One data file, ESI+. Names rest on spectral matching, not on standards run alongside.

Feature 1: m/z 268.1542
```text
97.028 | 209 = C5H5O2+ (loss of C9H17NO2)
138.128 | 51 = C9H16N+ (loss of C5H6O4)
154.123 | 483 = C9H16NO+ (loss of C5H6O3)
155.126 | 41
166.123 | 999 = C10H16NO+ (loss of C4H6O3)
167.126 | 113
232.133 | 65 = C14H18NO2+ (loss of 2 H2O)
250.144 | 882 = C14H20NO3+ (loss of H2O)
251.147 | 148
268.154 | 287 = C14H22NO4+ precursor
```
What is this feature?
Ion C14H22NO4+, likely [M+H]+ of C14H21NO4; structure open. Estimated probability 0.97. Elutes at 2.9 min.

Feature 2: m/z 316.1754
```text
71.049 | 35
93.070 | 31
97.028 | 46 = C5H5O2+
99.044 | 206 = C5H7O2+
109.029 | 40
137.096 | 45 = C9H13O+ (loss of C6H13NO5)
154.123 | 195 = C9H16NO+ (loss of C6H10O5)
165.091 | 68 = C10H13O2+ (loss of C5H13NO4)
166.123 | 982 = C10H16NO+ (loss of C5H10O5)
167.126 | 84
183.102 | 167 = C10H15O3+ (loss of C5H11NO3)
234.149 | 46 = C14H20NO2+ (loss of CH6O4)
250.144 | 290 = C14H20NO3+ (loss of CH6O3)
251.148 | 48
252.160 | 36
262.144 | 999 = C15H20NO3+ (loss of 3 H2O)
263.148 | 160
280.154 | 396 = C15H22NO4+ (loss of 2 H2O)
281.158 | 74
283.154 | 77
298.165 | 612 = C15H24NO5+ (loss of H2O)
299.168 | 120
```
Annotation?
Ion C15H26NO6+, likely [M+H]+ of C15H25NO6; structure open. Estimated probability 0.85. Elutes at 3.0 min.
Structure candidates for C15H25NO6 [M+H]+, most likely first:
  O=C(CN1CC2(CCCCC2)CC1=O)C(O)C(O)C(O)CO (in silico) 0.15
  none of these 0.85

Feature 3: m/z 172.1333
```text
55.018 | 34 = C3H3O+ (loss of C6H15NO)
67.055 | 36 = C5H7+ (loss of C4H11NO2)
93.070 | 35 = C7H9+ (loss of C2H9NO2)
95.086 | 84 = C7H11+ (loss of C2H7NO2)
100.112 | 111
109.101 | 180 = C8H13+ (loss of CH5NO2)
119.086 | 87 = C9H11+ (loss of 2 H2O + NH3)
130.967 | 36
137.096 | 365 = C9H13O+ (loss of H2O + NH3)
138.100 | 32
148.977 | 42
150.014 | 37
154.123 | 999 = C9H16NO+ (loss of H2O)
155.107 | 67 = C9H15O2+ (loss of NH3)
155.126 | 107
172.133 | 587 = C9H18NO2+ precursor
```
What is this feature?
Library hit: gabapentin; C9H17NO2; [M+H]+; NCC1(CC(=O)O)CCCCC1. Elutes at 3.0 min.

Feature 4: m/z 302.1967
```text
97.065 | 83 = C6H9O+
99.044 | 134 = C5H7O2+
111.081 | 72 = C7H11O+ (loss of C8H17NO4)
121.101 | 91 = C9H13+ (loss of C6H15NO5)
123.081 | 100 = C8H11O+ (loss of C7H17NO4)
127.076 | 129 = C7H11O2+ (loss of C8H17NO3)
149.096 | 96 = C10H13O+ (loss of C5H15NO4)
163.112 | 80 = C11H15O+ (loss of C4H13NO4)
166.123 | 376 = C10H16NO+ (loss of C5H12O4)
167.107 | 187 = C10H15O2+ (loss of C5H13NO3)
181.122 | 71 = C11H17O2+ (loss of C4H11NO3)
189.128 | 73 = C13H17O+ (loss of C2H11NO4)
191.107 | 113 = C12H15O2+ (loss of C3H13NO3)
207.138 | 96 = C13H19O2+ (loss of C2H9NO3)
209.117 | 866 = C12H17O3+ (loss of C3H11NO2)
210.121 | 129
231.138 | 125 = C15H19O2+ (loss of H9NO3)
249.149 | 477 = C15H21O3+ (loss of 2 H2O + NH3)
250.153 | 88
257.128 | 260
267.159 | 999 = C15H23O4+ (loss of H2O + NH3)
268.163 | 187
```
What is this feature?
Ion formula C15H28NO5+; adduct and structure open. Estimated probability 1.00. Elutes at 3.0 min.

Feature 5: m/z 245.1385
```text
69.070 | 91 = C5H9+ (loss of C7H12O5)
79.054 | 115 = C6H7+ (loss of C6H14O5)
81.070 | 135 = C6H9+ (loss of C6H12O5)
83.086 | 80 = C6H11+ (loss of C6H10O5)
93.070 | 172 = C7H9+ (loss of C5H12O5)
95.085 | 85 = C7H11+ (loss of C5H10O5)
107.086 | 91 = C8H11+ (loss of C4H10O5)
111.117 | 116 = C8H15+ (loss of C4H6O5)
119.086 | 80 = C9H11+ (loss of C3H10O5)
121.101 | 681 = C9H13+ (loss of C3H8O5)
124.087 | 151
126.092 | 152
135.117 | 189 = C10H15+ (loss of C2H6O5)
139.112 | 353 = C9H15O+ (loss of C3H6O4)
145.101 | 145 = C11H13+ (loss of CH8O5)
163.112 | 421 = C11H15O+ (loss of CH6O4)
169.086 | 126 = C9H13O3+ (loss of C3H8O2)
181.122 | 123 = C11H17O2+ (loss of CH2O2 + H2O)
185.118 | 112 = C10H17O3+ (loss of C2H4O2)
194.118 | 245
227.128 | 402 = C12H19O4+ (loss of H2O)
245.138 | 999 = C12H21O5+ precursor
```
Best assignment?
Ion C12H21O5+, likely [M+H]+ of C12H20O5; structure open. Estimated probability 0.92. Elutes at 3.1 min.
Structure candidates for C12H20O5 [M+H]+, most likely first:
  Pandangolide 1a, CC1CCCCCC(O)C(=O)C(O)CC(=O)O1 0.09
  6-[5-(carboxymethyl)oxolan-2-yl]hexanoic acid, O=C(O)CCCCCC1CCC(CC(=O)O)O1 0.05
  O=C(O)CCCCCCCC1OC(=O)CC1O 0.03
  none of these 0.83

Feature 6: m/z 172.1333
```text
55.018 | 38 = C3H3O+ (loss of C6H15NO)
67.055 | 54 = C5H7+ (loss of C4H11NO2)
93.070 | 47 = C7H9+ (loss of C2H9NO2)
95.086 | 97 = C7H11+ (loss of C2H7NO2)
100.112 | 127
109.101 | 82 = C8H13+ (loss of CH5NO2)
119.086 | 78 = C9H11+ (loss of 2 H2O + NH3)
122.020 | 36
128.144 | 34
130.967 | 43
137.096 | 364 = C9H13O+ (loss of H2O + NH3)
138.100 | 31
148.977 | 51
150.014 | 67
154.123 | 999 = C9H16NO+ (loss of H2O)
155.107 | 56 = C9H15O2+ (loss of NH3)
155.126 | 102
172.133 | 589 = C9H18NO2+ precursor
```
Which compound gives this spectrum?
Level 3: C9H17NO2 | [M+H]+ | gabapentin or isomer | NCC1(CC(=O)O)CCCCC1. Elutes at 3.3 min.

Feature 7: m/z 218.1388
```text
81.070 | 123 = C6H9+ (loss of C4H11NO4)
83.049 | 65 = C5H7O+ (loss of C5H13NO3)
85.029 | 68 = C4H5O2+ (loss of C6H15NO2)
91.889 | 38
95.086 | 225 = C7H11+ (loss of C3H9NO4)
99.044 | 95 = C5H7O2+ (loss of C5H13NO2)
109.065 | 68 = C7H9O+ (loss of C3H11NO3)
111.044 | 99 = C6H7O2+ (loss of C4H13NO2)
113.060 | 212 = C6H9O2+ (loss of C4H11NO2)
113.096 | 664 = C7H13O+ (loss of C3H7NO3)
114.100 | 61
119.086 | 53 = C9H11+ (loss of CH9NO4)
123.081 | 230 = C8H11O+ (loss of C2H9NO3)
137.060 | 389 = C8H9O2+ (loss of C2H11NO2)
137.096 | 42 = C9H13O+ (loss of CH7NO3)
141.091 | 999 = C8H13O2+ (loss of C2H7NO2)
142.095 | 94
145.101 | 38
155.071 | 63 = C8H11O3+ (loss of C2H9NO)
173.081 | 100 = C8H13O4+ (loss of C2H7N)
183.102 | 132 = C10H15O3+ (loss of H2O + NH3)
201.113 | 356 = C10H17O4+ (loss of NH3)
```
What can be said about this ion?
Ion formula C10H20NO4+; adduct and structure open. Estimated probability 1.00. Elutes at 3.3 min.

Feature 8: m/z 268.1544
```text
154.123 | 104 = C9H16NO+ (loss of C5H6O3)
166.123 | 55 = C10H16NO+ (loss of C4H6O3)
180.138 | 999 = C11H18NO+ (loss of C3H4O3)
181.142 | 133
222.149 | 642 = C13H20NO2+ (loss of CH2O2)
223.152 | 107
250.144 | 333 = C14H20NO3+ (loss of H2O)
251.147 | 59
268.154 | 84 = C14H22NO4+ precursor
```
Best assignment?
Ion C14H22NO4+, likely [M+H]+ of C14H21NO4; structure open. Estimated probability 0.94. Elutes at 3.3 min.

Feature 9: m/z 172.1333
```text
55.018 | 42 = C3H3O+ (loss of C6H15NO)
67.055 | 35 = C5H7+ (loss of C4H11NO2)
93.070 | 34 = C7H9+ (loss of C2H9NO2)
95.086 | 147 = C7H11+ (loss of C2H7NO2)
100.112 | 106
109.101 | 65 = C8H13+ (loss of CH5NO2)
119.086 | 72 = C9H11+ (loss of 2 H2O + NH3)
122.019 | 34
137.096 | 315 = C9H13O+ (loss of H2O + NH3)
148.977 | 34
150.014 | 49
154.123 | 999 = C9H16NO+ (loss of H2O)
155.107 | 43 = C9H15O2+ (loss of NH3)
155.126 | 96
172.133 | 563 = C9H18NO2+ precursor
```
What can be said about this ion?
Level 2: gabapentin | C9H17NO2 | [M+H]+ | NCC1(CC(=O)O)CCCCC1. Elutes at 3.5 min.

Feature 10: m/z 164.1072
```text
71.050 | 53 = C4H7O+ (loss of C6H7N)
94.065 | 999 = C6H8N+ (loss of C4H6O)
95.069 | 52
106.065 | 41 = C7H8N+ (loss of C3H6O)
120.081 | 181 = C8H10N+ (loss of C2H4O)
124.087 | 41
164.107 | 612 = C10H14NO+ precursor
```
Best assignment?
Ion C10H14NO+, likely [M+H]+ of C10H13NO; structure open. Estimated probability 0.97. Elutes at 3.5 min.

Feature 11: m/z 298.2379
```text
71.049 | 45 = C4H7O+
74.097 | 43 = C4H12N+
93.070 | 64 = C7H9+
95.085 | 82 = C7H11+
99.044 | 47 = C5H7O2+ (loss of C12H25NO)
109.101 | 93 = C8H13+ (loss of C9H19NO3)
111.081 | 43 = C7H11O+ (loss of C10H21NO2)
119.086 | 63 = C9H11+ (loss of C8H21NO3)
144.139 | 58 = C8H18NO+ (loss of C9H14O2)
154.123 | 684 = C9H16NO+ (loss of C8H16O2)
155.107 | 38 = C9H15O2+ (loss of C8H17NO)
155.126 | 74
166.123 | 139 = C10H16NO+ (loss of C7H16O2)
167.126 | 43
245.154 | 53
248.128 | 40
262.217 | 52 = C17H28NO+ (loss of 2 H2O)
263.164 | 56
280.154 | 42
280.227 | 702 = C17H30NO2+ (loss of H2O)
281.231 | 154
298.238 | 999 = C17H32NO3+ precursor
```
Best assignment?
Ion C17H32NO3+, likely [M+H]+ of C17H31NO3; structure open. Estimated probability 0.90. Elutes at 3.6 min.

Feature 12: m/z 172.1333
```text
55.018 | 46 = C3H3O+ (loss of C6H15NO)
55.055 | 42
59.050 | 35
67.055 | 56 = C5H7+ (loss of C4H11NO2)
85.029 | 42
91.054 | 33 = C7H7+ (loss of C2H11NO2)
93.070 | 49 = C7H9+ (loss of C2H9NO2)
95.086 | 252 = C7H11+ (loss of C2H7NO2)
100.112 | 109
109.101 | 130 = C8H13+ (loss of CH5NO2)
119.086 | 131 = C9H11+ (loss of 2 H2O + NH3)
122.019 | 38
130.967 | 35
137.096 | 417 = C9H13O+ (loss of H2O + NH3)
138.100 | 42
148.977 | 41
150.014 | 74
154.123 | 999 = C9H16NO+ (loss of H2O)
155.107 | 150 = C9H15O2+ (loss of NH3)
155.126 | 110
172.133 | 588 = C9H18NO2+ precursor
```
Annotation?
[M+H]+ of C9H17NO2. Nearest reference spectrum gabapentin, NCC1(CC(=O)O)CCCCC1; the fit is partial, so an isomer is as likely. Elutes at 3.6 min.

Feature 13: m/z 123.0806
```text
56.965 | 216
61.008 | 35
67.055 | 41 = C5H7+ (loss of C3H4O)
70.013 | 318
79.018 | 955 = C5H3O+ (loss of C3H8)
79.054 | 46 = C6H7+ (loss of C2H4O)
81.070 | 85 = C6H9+ (loss of C2H2O)
83.060 | 33
84.044 | 43
88.023 | 391
95.049 | 49 = C6H7O+ (loss of C2H4)
95.086 | 48 = C7H11+ (loss of CO)
96.044 | 53
100.024 | 49
123.081 | 999 = C8H11O+ precursor
```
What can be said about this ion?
Ion C8H11O+, likely [M+H]+ of C8H10O; structure open. Estimated probability 0.99. Elutes at 3.6 min.

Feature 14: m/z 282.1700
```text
123.081 | 55 = C8H11O+ (loss of C7H13NO3)
154.123 | 51 = C9H16NO+ (loss of C6H8O3)
166.123 | 699 = C10H16NO+ (loss of C5H8O3)
167.126 | 67
180.138 | 224 = C11H18NO+ (loss of C4H6O3)
208.170 | 248 = C13H22NO+ (loss of C2H2O3)
209.173 | 38
236.164 | 999 = C14H22NO2+ (loss of CH2O2)
237.168 | 166
264.159 | 83 = C15H22NO3+ (loss of H2O)
282.170 | 37 = C15H24NO4+ precursor
```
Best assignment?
Ion C15H24NO4+, likely [M+H]+ of C15H23NO4; structure open. Estimated probability 0.91. Elutes at 3.7 min.

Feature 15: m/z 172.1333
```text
55.018 | 35 = C3H3O+ (loss of C6H15NO)
89.071 | 34
95.086 | 67 = C7H11+ (loss of C2H7NO2)
100.112 | 98
109.101 | 62 = C8H13+ (loss of CH5NO2)
119.086 | 90 = C9H11+ (loss of 2 H2O + NH3)
122.019 | 36
128.144 | 40
130.967 | 41
137.096 | 357 = C9H13O+ (loss of H2O + NH3)
148.977 | 40
150.014 | 58
154.123 | 999 = C9H16NO+ (loss of H2O)
155.107 | 64 = C9H15O2+ (loss of NH3)
155.126 | 100
172.133 | 558 = C9H18NO2+ precursor
```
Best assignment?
Formula C9H17NO2, ion [M+H]+. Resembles gabapentin (NCC1(CC(=O)O)CCCCC1) but not peak for peak; possibly an isomer. Elutes at 3.8 min.

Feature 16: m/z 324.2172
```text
88.076 | 70 = C4H10NO+
95.086 | 39
119.086 | 31
121.101 | 32
123.081 | 34
135.081 | 39
138.128 | 46 = C9H16N+ (loss of C9H14O4)
153.091 | 32
154.123 | 131 = C9H16NO+ (loss of C9H14O3)
164.071 | 38
166.123 | 999 = C10H16NO+ (loss of C8H14O3)
167.126 | 96
180.138 | 36
288.195 | 61 = C18H26NO2+ (loss of 2 H2O)
289.180 | 32
306.206 | 193 = C18H28NO3+ (loss of H2O)
307.210 | 44
324.217 | 171 = C18H30NO4+ precursor
```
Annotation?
Ion formula C18H30NO4+; adduct and structure open. Estimated probability 1.00. Elutes at 3.9 min.

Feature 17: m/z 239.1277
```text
57.034 | 49 = C3H5O+ (loss of C10H14O3)
59.050 | 915 = C3H7O+ (loss of C10H12O3)
105.034 | 999 = C7H5O+ (loss of C6H14O3)
106.037 | 79
117.091 | 42 = C6H13O2+ (loss of C7H6O2)
163.075 | 974 = C10H11O2+ (loss of C3H8O2)
164.079 | 114
```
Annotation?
Ion C13H19O4+, likely [M+H]+ of C13H18O4; structure open. Estimated probability 0.99. Elutes at 3.9 min.
Structure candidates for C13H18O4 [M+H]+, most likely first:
  1-(1-hydroxypropan-2-yloxy)propan-2-yl benzoate, CC(CO)OCC(C)OC(=O)c1ccccc1 0.05
  3-(3-hydroxypropoxy)propyl benzoate, O=C(OCCCOCCCO)c1ccccc1 0.04
  1-(2-hydroxypropoxy)propan-2-yl benzoate, CC(O)COCC(C)OC(=O)c1ccccc1 0.03
  none of these 0.88

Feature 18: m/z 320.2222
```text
85.065 | 445 = C5H9O+
93.070 | 60 = C7H9+
95.086 | 55 = C7H11+
97.065 | 56 = C6H9O+
107.086 | 56 = C8H11+
115.076 | 59 = C6H11O2+
121.101 | 88 = C9H13+ (loss of C10H17NO3)
125.096 | 61 = C8H13O+ (loss of C11H17NO2)
131.086 | 112 = C10H11+ (loss of C9H19NO3)
149.096 | 999 = C10H13O+ (loss of C9H17NO2)
150.100 | 105
154.123 | 644 = C9H16NO+ (loss of C10H14O2)
155.126 | 57
166.123 | 363 = C10H16NO+ (loss of C9H14O2)
167.107 | 86 = C10H15O2+ (loss of C9H15NO)
180.139 | 58 = C11H18NO+ (loss of C8H12O2)
192.139 | 342 = C12H18NO+ (loss of C7H12O2)
244.169 | 57 = C16H22NO+ (loss of C3H8O2)
249.185 | 132 = C16H25O2+ (loss of C3H5NO)
302.212 | 217 = C19H28NO2+ (loss of H2O)
304.191 | 79 = C18H26NO3+ (loss of CH4)
320.222 | 201 = C19H30NO3+ precursor
```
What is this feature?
Ion formula C19H30NO3+; adduct and structure open. Estimated probability 0.99. Elutes at 4.0 min.

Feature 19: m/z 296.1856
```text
154.123 | 64 = C9H16NO+ (loss of C7H10O3)
166.123 | 785 = C10H16NO+ (loss of C6H10O3)
167.126 | 95
180.138 | 347 = C11H18NO+ (loss of C5H8O3)
181.142 | 40
222.185 | 305 = C14H24NO+ (loss of C2H2O3)
223.189 | 52
250.180 | 999 = C15H24NO2+ (loss of CH2O2)
251.184 | 173
278.175 | 87 = C16H24NO3+ (loss of H2O)
296.185 | 47 = C16H26NO4+ precursor
```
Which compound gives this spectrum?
Ion formula C16H26NO4+; adduct and structure open. Estimated probability 1.00. Elutes at 4.0 min.

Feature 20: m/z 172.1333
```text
55.018 | 39 = C3H3O+ (loss of C6H15NO)
95.086 | 66 = C7H11+ (loss of C2H7NO2)
100.112 | 92
109.101 | 49 = C8H13+ (loss of CH5NO2)
119.086 | 69 = C9H11+ (loss of 2 H2O + NH3)
122.019 | 44
128.144 | 30
130.967 | 32
137.096 | 352 = C9H13O+ (loss of H2O + NH3)
138.100 | 32
148.977 | 37
150.014 | 70
154.123 | 999 = C9H16NO+ (loss of H2O)
155.107 | 55 = C9H15O2+ (loss of NH3)
155.126 | 101
172.133 | 533 = C9H18NO2+ precursor
```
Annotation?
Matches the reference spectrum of gabapentin. Formula C9H17NO2, ion [M+H]+, structure NCC1(CC(=O)O)CCCCC1. Elutes at 4.0 min.

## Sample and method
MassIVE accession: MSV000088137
